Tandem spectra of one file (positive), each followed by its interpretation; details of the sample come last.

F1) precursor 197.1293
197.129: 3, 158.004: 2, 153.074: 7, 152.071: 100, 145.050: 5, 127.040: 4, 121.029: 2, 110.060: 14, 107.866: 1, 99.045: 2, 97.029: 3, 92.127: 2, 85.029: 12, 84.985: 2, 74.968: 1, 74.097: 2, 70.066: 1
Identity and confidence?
Ion formula C10H17N2O2+; adduct and structure open. Estimated probability 0.97. RT 0.7 min.
Possible structures for C10H13NO2 [M+NH4]+ (probability): phenacetin, CCOc1ccc(NC(C)=O)cc1 0.20; none of these 0.80
Annotated peaks: 85.029 C4H5O2+; 110.060 C6H8NO+; 152.071 C8H10NO2+; 197.129 C10H17N2O2+ precursor

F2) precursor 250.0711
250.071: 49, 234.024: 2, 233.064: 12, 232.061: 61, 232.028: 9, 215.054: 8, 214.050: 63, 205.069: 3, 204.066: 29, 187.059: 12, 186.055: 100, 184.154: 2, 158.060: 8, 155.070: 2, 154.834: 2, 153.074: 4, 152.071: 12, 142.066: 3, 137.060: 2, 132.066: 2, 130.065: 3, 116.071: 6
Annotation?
C12H12NO5+; most likely C12H11NO5 as [M+H]+. No structure assigned. Estimated probability 0.96. RT 1.2 min.
Possible structures for C12H11NO5 [M+H]+ (probability): 2,3-dihydroxy-3-(4-oxo-1H-quinolin-8-yl)propanoic acid, O=C(O)C(O)C(O)c1cccc2c(=O)cc[nH]c12 0.28; none of these 0.72
Annotated peaks: 152.071 C8H10NO2+; 158.060 C10H8NO+; 186.055 C11H8NO2+; 204.066 C11H10NO3+; 214.050 C12H8NO3+; 232.061 C12H10NO4+; 250.071 C12H12NO5+ precursor

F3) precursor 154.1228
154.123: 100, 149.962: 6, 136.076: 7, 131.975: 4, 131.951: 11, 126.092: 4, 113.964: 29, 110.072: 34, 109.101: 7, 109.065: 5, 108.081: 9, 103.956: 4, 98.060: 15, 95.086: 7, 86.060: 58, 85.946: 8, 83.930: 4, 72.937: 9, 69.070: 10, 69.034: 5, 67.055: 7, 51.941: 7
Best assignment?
Ion formula C9H16NO+; adduct and structure open. This ion alone may not settle the call. Estimated probability 0.97. RT 1.3 min.
Annotated peaks: 67.055 C5H7+; 69.034 C4H5O+; 69.070 C5H9+; 86.060 C4H8NO+; 95.086 C7H11+; 98.060 C5H8NO+; 108.081 C7H10N+; 109.065 C7H9O+; 109.101 C8H13+; 126.092 C7H12NO+; 154.123 C9H16NO+ precursor

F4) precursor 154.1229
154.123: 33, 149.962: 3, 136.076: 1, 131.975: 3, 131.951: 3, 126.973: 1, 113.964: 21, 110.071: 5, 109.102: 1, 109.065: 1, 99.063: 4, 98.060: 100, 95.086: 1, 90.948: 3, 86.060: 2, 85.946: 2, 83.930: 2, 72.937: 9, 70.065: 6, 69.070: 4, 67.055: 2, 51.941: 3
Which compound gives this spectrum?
Ion formula C9H16NO+; adduct and structure open. Estimated probability 1.00. RT 1.9 min.
Annotated peaks: 70.065 C4H8N+; 98.060 C5H8NO+; 154.123 C9H16NO+ precursor

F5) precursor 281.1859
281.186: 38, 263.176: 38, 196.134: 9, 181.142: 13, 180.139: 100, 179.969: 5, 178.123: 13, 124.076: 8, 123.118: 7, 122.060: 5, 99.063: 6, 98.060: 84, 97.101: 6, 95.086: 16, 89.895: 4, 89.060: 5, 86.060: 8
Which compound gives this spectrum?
Ion formula C15H25N2O3+; adduct and structure open. Estimated probability 0.97. RT 2.0 min.
Annotated peaks: 86.060 C4H8NO+; 95.086 C7H11+; 97.101 C7H13+; 98.060 C5H8NO+; 122.060 C7H8NO+; 123.118 C9H15+; 124.076 C7H10NO+; 178.123 C11H16NO+; 180.139 C11H18NO+; 196.134 C11H18NO2+; 263.176 C15H23N2O2+; 281.186 C15H25N2O3+ precursor

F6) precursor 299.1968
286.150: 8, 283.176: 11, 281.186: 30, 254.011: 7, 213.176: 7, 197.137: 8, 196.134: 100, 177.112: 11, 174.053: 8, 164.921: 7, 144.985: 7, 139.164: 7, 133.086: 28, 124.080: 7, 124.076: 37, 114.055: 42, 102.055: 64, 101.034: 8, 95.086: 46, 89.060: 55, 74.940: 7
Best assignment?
Best ion formula, uncertain: C15H27N2O4+. Estimated probability 0.76. RT 2.0 min.
Annotated peaks: 95.086 C7H11+; 101.034 C3H5N2O2+; 102.055 C4H8NO2+; 114.055 C5H8NO2+; 124.076 C7H10NO+; 196.134 C11H18NO2+; 281.186 C15H25N2O3+

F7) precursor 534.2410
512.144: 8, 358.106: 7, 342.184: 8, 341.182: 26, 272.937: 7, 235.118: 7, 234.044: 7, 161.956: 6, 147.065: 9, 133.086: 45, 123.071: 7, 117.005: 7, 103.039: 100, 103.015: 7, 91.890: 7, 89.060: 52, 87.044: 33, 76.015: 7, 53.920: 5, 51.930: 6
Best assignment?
C20H40NO15+; most likely C20H36O15 as [M+NH4]+. No structure assigned. Class: Organooxygen compounds. Estimated probability 0.92. RT 2.1 min.
Possible structures for C20H36O15 [M+NH4]+ (probability): O=C(COCCOCCOCCOCCOCCOCCO)OC1OC(C(=O)O)C(O)C(O)C1O (in silico) 0.15; none of these 0.85
Annotated peaks: 87.044 C4H7O2+; 89.060 C4H9O2+; 103.039 C4H7O3+; 133.086 C6H13O3+; 147.065 C6H11O4+; 235.118 C10H19O6+; 272.937 C4HO14+; 341.182 C14H29O9+

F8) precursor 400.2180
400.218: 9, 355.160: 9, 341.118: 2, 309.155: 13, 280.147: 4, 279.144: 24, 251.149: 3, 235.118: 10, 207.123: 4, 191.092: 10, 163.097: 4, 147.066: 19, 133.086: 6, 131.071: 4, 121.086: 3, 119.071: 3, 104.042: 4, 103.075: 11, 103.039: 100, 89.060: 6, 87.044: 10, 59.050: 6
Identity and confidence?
C16H34NO10+; most likely C16H30O10 as [M+NH4]+. No structure assigned. Class: Carboxylic acids and derivatives. Estimated probability 0.92. RT 2.2 min.
Possible structures for C16H30O10 [M+NH4]+ (probability): COC(=O)CCOCCOCCOCCOCCOCCOCC(=O)O 0.14; CCOC(=O)COCCOCCOCCOCCOCCOCC(=O)O (in silico) 0.11; none of these 0.75
Annotated peaks: 59.050 C3H7O+; 87.044 C4H7O2+; 89.060 C4H9O2+; 103.039 C4H7O3+; 103.075 C5H11O2+; 131.071 C6H11O3+; 133.086 C6H13O3+; 147.066 C6H11O4+; 191.092 C8H15O5+; 235.118 C10H19O6+; 279.144 C12H23O7+; 309.155 C13H25O8+; 355.160 C14H27O10+; 400.218 C16H34NO10+ precursor

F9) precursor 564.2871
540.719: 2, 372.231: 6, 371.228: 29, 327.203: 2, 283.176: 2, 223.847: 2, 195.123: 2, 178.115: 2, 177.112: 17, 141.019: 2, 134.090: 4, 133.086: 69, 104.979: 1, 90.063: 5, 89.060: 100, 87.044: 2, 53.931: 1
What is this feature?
C22H46NO15+; most likely C22H42O15 as [M+NH4]+. No structure assigned. Class: Organooxygen compounds. Estimated probability 0.99. RT 2.3 min.
Possible structures for C22H42O15 [M+NH4]+ (probability): O=C(O)C1OC(OCCOCCOCCOCCOCCOCCOCCOCCO)C(O)C(O)C1O (in silico) 0.16; none of these 0.84
Annotated peaks: 89.060 C4H9O2+; 133.086 C6H13O3+; 177.112 C8H17O4+; 371.228 C16H35O9+

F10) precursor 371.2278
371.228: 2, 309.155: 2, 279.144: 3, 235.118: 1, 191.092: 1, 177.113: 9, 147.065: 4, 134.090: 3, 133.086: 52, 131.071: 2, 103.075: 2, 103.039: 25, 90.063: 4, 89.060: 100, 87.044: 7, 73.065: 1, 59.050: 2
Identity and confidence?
Ion formula C16H35O9+; adduct and structure open. Estimated probability 0.99. RT 2.3 min.
Annotated peaks: 87.044 C4H7O2+; 89.060 C4H9O2+; 103.039 C4H7O3+; 133.086 C6H13O3+; 177.113 C8H17O4+; 371.228 C16H35O9+ precursor

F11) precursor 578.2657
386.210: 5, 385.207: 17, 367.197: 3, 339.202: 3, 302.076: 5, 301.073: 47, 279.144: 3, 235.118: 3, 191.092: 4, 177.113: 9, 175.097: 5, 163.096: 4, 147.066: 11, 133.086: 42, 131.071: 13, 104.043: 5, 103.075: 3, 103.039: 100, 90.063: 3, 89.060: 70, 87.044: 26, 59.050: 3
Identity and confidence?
Ion formula C22H44NO16+; adduct and structure open. Class: Organooxygen compounds. Estimated probability 0.99. RT 2.3 min.
Annotated peaks: 87.044 C4H7O2+; 89.060 C4H9O2+; 103.039 C4H7O3+; 131.071 C6H11O3+; 133.086 C6H13O3+; 147.066 C6H11O4+; 163.096 C7H15O4+; 175.097 C8H15O4+; 177.113 C8H17O4+; 301.073 C19H11NO3+•; 385.207 C16H33O10+

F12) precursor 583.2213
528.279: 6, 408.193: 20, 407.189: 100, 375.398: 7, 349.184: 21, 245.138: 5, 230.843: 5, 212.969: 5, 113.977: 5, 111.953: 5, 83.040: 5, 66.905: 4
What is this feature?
C22H40NaO16+; most likely C22H40O16 as [M+Na]+. No structure assigned. Class: Organooxygen compounds. This ion alone may not settle the call. Estimated probability 0.92. RT 2.4 min.
Annotated peaks: 245.138 C12H21O5+; 349.184 C14H30NaO8+; 407.189 C16H32NaO10+

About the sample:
Source: Homo sapiens
MS platform: Q Exactive
Study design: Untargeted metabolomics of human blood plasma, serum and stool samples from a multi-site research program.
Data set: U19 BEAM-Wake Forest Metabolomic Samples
